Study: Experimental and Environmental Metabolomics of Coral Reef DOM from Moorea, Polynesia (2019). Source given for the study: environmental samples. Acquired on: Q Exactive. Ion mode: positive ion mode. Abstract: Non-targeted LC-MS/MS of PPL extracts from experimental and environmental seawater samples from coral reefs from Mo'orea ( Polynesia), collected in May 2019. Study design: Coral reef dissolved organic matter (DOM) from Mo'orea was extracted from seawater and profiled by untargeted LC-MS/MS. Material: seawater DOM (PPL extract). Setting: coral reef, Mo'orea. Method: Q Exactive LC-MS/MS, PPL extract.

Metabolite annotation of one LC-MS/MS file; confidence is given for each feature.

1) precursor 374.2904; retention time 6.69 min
- '85.029','100' C4H5O2+
- '374.291','76' precursor
- '297.206','18' C17H29O4+ (C3H11NO lost)
- '195.174','9' C13H23O+
- '177.164','9' C13H21+
- '97.101','4' C7H13+
- '121.101','4'
- '144.102','4'
- '81.070','3'
Result: Level 3: CAR 13:0;O | C20H39NO5 | [M+H]+. Only the carbons, unsaturation and extra oxygens of the chain are known.

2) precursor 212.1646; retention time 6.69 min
- '212.164','100' precursor
- '166.159','92' C11H20N+ (CH2O2 lost)
- '149.133','79' C11H17+ (CH5NO2 lost)
- '81.070','43' C6H9+
- '93.070','40' C7H9+
- '83.086','38' C6H11+
- '107.086','30' C8H11+
- '167.143','22' C11H19O+ (CH3NO lost)
- '121.101','22' C9H13+ (C3H9NO2 lost)
- '194.154','21' C12H20NO+ (H2O lost)
- '159.117','21' C12H15+ (2 H2O + NH3 lost)
- '95.086','18' C7H11+
- '97.065','16' C6H9O+
- '111.081','16' C7H11O+
Result: The ion is C12H22NO2+. (p = 1.00)

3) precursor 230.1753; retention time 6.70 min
- '212.165','100' C12H22NO2+ (H2O lost)
- '166.159','30' C11H20N+ (CH2O2 + H2O lost)
- '149.133','22' C11H17+ (CH7NO3 lost)
- '194.154','13' C12H20NO+ (2 H2O lost)
- '167.143','9' C11H19O+ (CH5NO2 lost)
- '83.086','7' C6H11+
- '184.170','7' C11H22NO+ (CH2O2 lost)
- '81.070','7' C6H9+
- '93.070','6' C7H9+
- '107.086','6' C8H11+
- '121.101','4' C9H13+
- '95.086','4'
- '111.080','3'
- '159.117','3'
Result: Likely formula C12H23NO3 ([M+H]+, ion C12H24NO3+). Likely class: Fatty Acyls. (p = 0.98).
Ranked candidates for C12H23NO3 [M+H]+: 12-amino-12-oxododecanoic acid, NC(=O)CCCCCCCCCCC(=O)O (in silico) 21%; none of these 79%

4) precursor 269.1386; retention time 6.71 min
- '269.138','100' precursor
- '251.128','73' C14H19O4+ (H2O lost)
- '165.091','53' C10H13O2+
- '167.070','36' C9H11O3+
- '233.117','35' C14H17O3+ (2 H2O lost)
- '223.133','35' C13H19O3+ (CH2O2 lost)
- '205.122','23' C13H17O2+ (CH2O2 + H2O lost)
- '191.107','20' C12H15O2+ (C2H6O3 lost)
- '177.091','17' C11H13O2+ (C3H8O3 lost)
- '209.117','15' C12H17O3+ (C2H4O2 lost)
- '109.065','14' C7H9O+
- '127.075','14' C7H11O2+
- '95.086','13' C7H11+
- '149.096','13' C10H13O+
Result: The ion is C14H21O5+. (p = 1.00)

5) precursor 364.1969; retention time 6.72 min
- '201.112','100' C10H17O4+
- '129.055','51' C6H9O3+
- '111.044','40' C6H7O2+
- '147.065','39' C6H11O4+
- '347.149','20'
- '101.060','20' C5H9O2+
- '183.102','13' C10H15O3+
- '347.186','13'
- '329.173','12'
- '301.144','9'
- '329.139','9'
- '83.049','7' C5H7O+
- '186.113','7' C9H16NO3+
- '311.165','7'
Result: Likely formula C16H26O8 ([M+NH4]+, ion C16H30NO8+). Likely class: Carboxylic acids and derivatives. (p = 0.98).
Ranked candidates for C16H26O8 [M+NH4]+: 6-[4-(5-carboxypentanoyloxy)butoxy]-6-oxohexanoic acid, O=C(O)CCCCC(=O)OCCCCOC(=O)CCCCC(=O)O 37%; 6-[3-(5-carboxypentanoyloxy)butoxy]-6-oxohexanoic acid, CC(CCOC(=O)CCCCC(=O)O)OC(=O)CCCCC(=O)O 10%; none of these 53%

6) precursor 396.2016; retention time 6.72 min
- '361.165','100' C20H25O6+ (H2O + NH3 lost)
- '379.176','69' C20H27O7+ (NH3 lost)
- '131.070','67' C6H11O3+
- '315.159','56' C19H23O4+ (CH7NO3 lost)
- '343.154','53' C20H23O5+ (2 H2O + NH3 lost)
- '333.170','47' C19H25O5+ (CH5NO2 lost)
- '344.977','30'
- '297.148','26' C19H21O3+ (CH9NO4 lost)
- '301.144','23' C18H21O4+ (C2H9NO3 lost)
- '87.044','22' C4H7O2+
- '269.154','21' C18H21O2+
- '127.075','20' C7H11O2+
- '287.164','20' C18H23O3+
- '343.191','19'
Result: Likely formula C20H26O7 ([M+NH4]+, ion C20H30NO7+). (p = 0.97)

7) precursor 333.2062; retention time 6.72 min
- '241.159','100' C17H21O+ (C3H8O3 lost)
- '259.169','87' C17H23O2+ (C3H6O2 lost)
- '117.070','63' C9H9+
- '315.196','62' C20H27O3+ (H2O lost)
- '131.086','59' C10H11+
- '181.101','47' C14H13+
- '297.185','45' C20H25O2+ (2 H2O lost)
- '223.148','41' C17H19+
- '157.101','37' C12H13+
- '243.138','32' C16H19O2+ (C4H10O2 lost)
- '225.128','32'
- '333.207','31' precursor
- '197.133','30' C15H17+
- '119.086','30' C9H11+
Result: The ion is C20H29O4+. (p = 1.00)

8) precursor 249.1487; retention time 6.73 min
- '249.149','100' precursor
- '213.128','67' C15H17O+ (2 H2O lost)
- '193.086','66' C11H13O3+ (C4H8 lost)
- '231.138','56' C15H19O2+ (H2O lost)
- '147.081','33' C10H11O+
- '189.127','32' C13H17O+ (C2H4O2 lost)
- '175.075','31' C11H11O2+ (C4H10O lost)
- '83.049','30' C5H7O+
- '119.086','30' C9H11+
- '145.101','26' C11H13+
- '105.070','24' C8H9+
- '149.096','23' C10H13O+
- '133.065','22' C9H9O+
- '203.106','22' C13H15O2+ (C2H6O lost)
Result: Likely formula C15H20O3 ([M+H]+, ion C15H21O3+). (p = 0.88)

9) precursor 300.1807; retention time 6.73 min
- '283.154','100' C15H23O5+ (NH3 lost)
- '265.144','48' C15H21O4+ (H2O + NH3 lost)
- '223.133','37' C13H19O3+ (C2H7NO2 lost)
- '225.112','24' C12H17O4+ (C3H9NO lost)
- '181.086','20' C10H13O3+
- '247.133','13' C15H19O3+ (2 H2O + NH3 lost)
- '107.086','11' C8H11+
- '207.102','11' C12H15O3+ (C3H11NO2 lost)
- '181.122','10' C11H17O2+
- '113.060','10' C6H9O2+
- '205.122','10' C13H17O2+ (C2H9NO3 lost)
- '219.138','8' C14H19O2+ (CH7NO3 lost)
- '125.096','7' C8H13O+
- '123.081','7' C8H11O+
Result: Likely formula C15H22O5 ([M+NH4]+, ion C15H26NO5+). (p = 0.99)

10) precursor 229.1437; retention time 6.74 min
- '109.101','100' C8H13+
- '229.143','44' precursor
- '173.117','23' C9H17O3+ (C3H4O lost)
- '155.107','18' C9H15O2+ (C3H6O2 lost)
- '119.086','11' C9H11+
- '81.070','8' C6H9+
- '95.086','8' C7H11+
- '137.096','8' C9H13O+ (C3H8O3 lost)
- '91.054','5' C7H7+
- '83.086','5' C6H11+
- '111.080','5' C7H11O+
- '93.070','5' C7H9+
- '103.039','4' C4H7O3+
- '151.112','4' C10H15O+ (C2H6O3 lost)
Result: Likely formula C12H20O4 ([M+H]+, ion C12H21O4+). (p = 0.91)

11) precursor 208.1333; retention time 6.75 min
- '208.133','100' precursor
- '135.044','83' C8H7O2+ (C4H11N lost)
- '100.076','10' C5H10NO+
- '84.960','4'
Result: The ion is C12H18NO2+. Likely class: Benzene and substituted derivatives. (p = 1.00)

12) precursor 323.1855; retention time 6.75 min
- '235.133','100' C14H19O3+ (C4H8O2 lost)
- '323.185','69' precursor
- '151.076','24' C9H11O2+
- '305.175','19' C18H25O4+ (H2O lost)
- '287.164','13' C18H23O3+ (2 H2O lost)
- '189.127','12' C13H17O+
- '207.138','10' C13H19O2+
- '217.123','9' C14H17O2+
- '175.112','9' C12H15O+
- '305.138','8'
- '135.080','8' C9H11O+
- '81.070','8' C6H9+
- '259.169','7' C17H23O2+ (CH2O2 + H2O lost)
- '119.086','7' C9H11+
Result: The ion is C18H27O5+. (p = 1.00)

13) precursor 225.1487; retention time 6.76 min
- '121.101','100' C9H13+
- '207.138','43' C13H19O2+ (H2O lost)
- '225.148','24' precursor
- '161.133','16' C12H17+ (CH2O2 + H2O lost)
- '109.101','12' C8H13+
- '179.143','11' C12H19O+ (CH2O2 lost)
- '149.096','11' C10H13O+ (C3H8O2 lost)
- '107.086','9' C8H11+
- '95.086','9' C7H11+
- '119.086','8' C9H11+
- '165.127','8' C11H17O+ (C2H4O2 lost)
- '123.081','7' C8H11O+
- '151.075','7' C9H11O2+ (C4H10O lost)
- '85.065','6' C5H9O+
Result: Likely formula C13H20O3 ([M+H]+, ion C13H21O3+). (p = 0.93)

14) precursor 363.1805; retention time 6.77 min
- '363.180','100' precursor
- '345.170','83' C20H25O5+ (H2O lost)
- '327.159','56' C20H23O4+ (2 H2O lost)
- '299.164','52' C19H23O3+ (CH2O2 + H2O lost)
- '119.086','45' C9H11+
- '81.070','43' C6H9+
- '317.175','42' C19H25O4+ (CH2O2 lost)
- '157.101','39' C12H13+
- '95.086','38' C7H11+
- '109.065','38' C7H9O+
- '105.070','37' C8H9+
- '281.154','35' C19H21O2+ (CH6O4 lost)
- '93.070','35' C7H9+
- '257.154','34' C17H21O2+
Result: The ion is C20H27O6+. (p = 1.00)

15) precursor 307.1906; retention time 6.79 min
- '151.075','100' C9H11O2+
- '207.138','50' C13H19O2+
- '189.127','36' C13H17O+
- '307.191','36' precursor
- '289.180','30' C18H25O3+ (H2O lost)
- '151.112','29' C10H15O+
- '83.049','27' C5H7O+
- '271.169','27' C18H23O2+ (2 H2O lost)
- '123.080','24' C8H11O+
- '289.144','21'
- '109.065','21' C7H9O+
- '119.086','21' C9H11+
- '145.101','19' C11H13+
- '109.101','18' C8H13+
Result: The ion is C18H27O4+. (p = 1.00)

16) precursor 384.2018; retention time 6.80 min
- '349.165','100' C19H25O6+ (H2O + NH3 lost)
- '367.176','70' C19H27O7+ (NH3 lost)
- '303.159','66' C18H23O4+ (CH7NO3 lost)
- '331.154','63' C19H23O5+ (2 H2O + NH3 lost)
- '321.170','60' C18H25O5+ (CH5NO2 lost)
- '87.044','49' C4H7O2+
- '331.191','42'
- '349.202','40'
- '285.149','37' C18H21O3+ (CH9NO4 lost)
- '307.154','36' C17H23O5+ (C2H7NO2 lost)
- '89.060','35' C4H9O2+
- '289.144','32' C17H21O4+ (C2H9NO3 lost)
- '257.154','29' C17H21O2+
- '243.138','28' C16H19O2+
Result: Likely formula C19H26O7 ([M+NH4]+, ion C19H30NO7+). (p = 0.96)

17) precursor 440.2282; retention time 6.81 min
- '405.192','100' C22H29O7+ (H2O + NH3 lost)
- '387.181','79' C22H27O6+ (2 H2O + NH3 lost)
- '359.186','58' C21H27O5+ (CH7NO3 lost)
- '423.211','46'
- '341.176','45' C21H25O4+ (CH9NO4 lost)
- '369.170','34' C22H25O5+ (H9NO3 lost)
- '405.153','34'
- '377.198','32'
- '345.171','29' C20H25O5+ (C2H9NO3 lost)
- '423.162','29'
- '377.159','27' C20H25O7+ (C2H9NO lost)
- '107.086','27' C8H11+
- '95.049','26' C6H7O+
- '313.180','26' C20H25O3+
Result: Likely formula C22H30O8 ([M+NH4]+, ion C22H34NO8+). (p = 0.97)

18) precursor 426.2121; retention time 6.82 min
- '391.175','100' C21H27O7+ (H2O + NH3 lost)
- '345.170','64' C20H25O5+ (CH7NO3 lost)
- '373.164','59' C21H25O6+ (2 H2O + NH3 lost)
- '409.189','50'
- '363.180','41' C20H27O6+ (CH5NO2 lost)
- '327.159','39' C20H23O4+ (CH9NO4 lost)
- '245.117','35' C15H17O3+
- '227.107','32' C15H15O2+
- '199.112','32' C14H15O+
- '331.154','31' C19H23O5+ (C2H9NO3 lost)
- '299.164','28' C19H23O3+
- '373.203','28'
- '317.175','27' C19H25O4+
- '217.122','26' C14H17O2+
Result: Likely formula C21H28O8 ([M+NH4]+, ion C21H32NO8+). (p = 0.96)

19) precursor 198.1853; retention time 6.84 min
- '163.148','100' C12H19+ (H2O + NH3 lost)
- '83.086','93' C6H11+
- '198.185','76' precursor
- '97.101','70' C7H13+
- '181.159','55' C12H21O+ (NH3 lost)
- '107.086','51' C8H11+ (C4H13NO lost)
- '81.070','42' C6H9+
- '121.101','34' C9H13+ (C3H11NO lost)
- '114.091','33' C6H12NO+ (C6H12 lost)
- '95.086','32' C7H11+
- '93.070','31' C7H9+
- '100.076','29' C5H10NO+ (C7H14 lost)
- '111.081','29' C7H11O+ (C5H13N lost)
- '97.065','28' C6H9O+
Result: Level 3: related to the [M+H-H2O]+ ion of 3-hydroxylauric acid, CCCCCCCCCC(O)CC(=O)O, with +HN -O (-0.9840 Da). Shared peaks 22, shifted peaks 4. Ion formula C12H24NO+. Suggests O replaced by NH (such as acid to amide). Treat the relationship as a lead only.

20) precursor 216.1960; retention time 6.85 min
- '163.148','100' C12H19+ (2 H2O + NH3 lost)
- '181.159','51' C12H21O+ (H2O + NH3 lost)
- '83.086','46' C6H11+
- '97.101','39' C7H13+
- '81.070','33' C6H9+
- '107.086','32' C8H11+
- '121.101','28' C9H13+ (C3H13NO2 lost)
- '198.185','24' C12H24NO+ (H2O lost)
- '95.086','23' C7H11+
- '97.065','20' C6H9O+
- '111.081','17' C7H11O+
- '93.070','16' C7H9+
- '125.096','15'
- '135.117','12' C10H15+ (C2H11NO2 lost)
Result: The ion is C12H26NO2+. (p = 1.00)
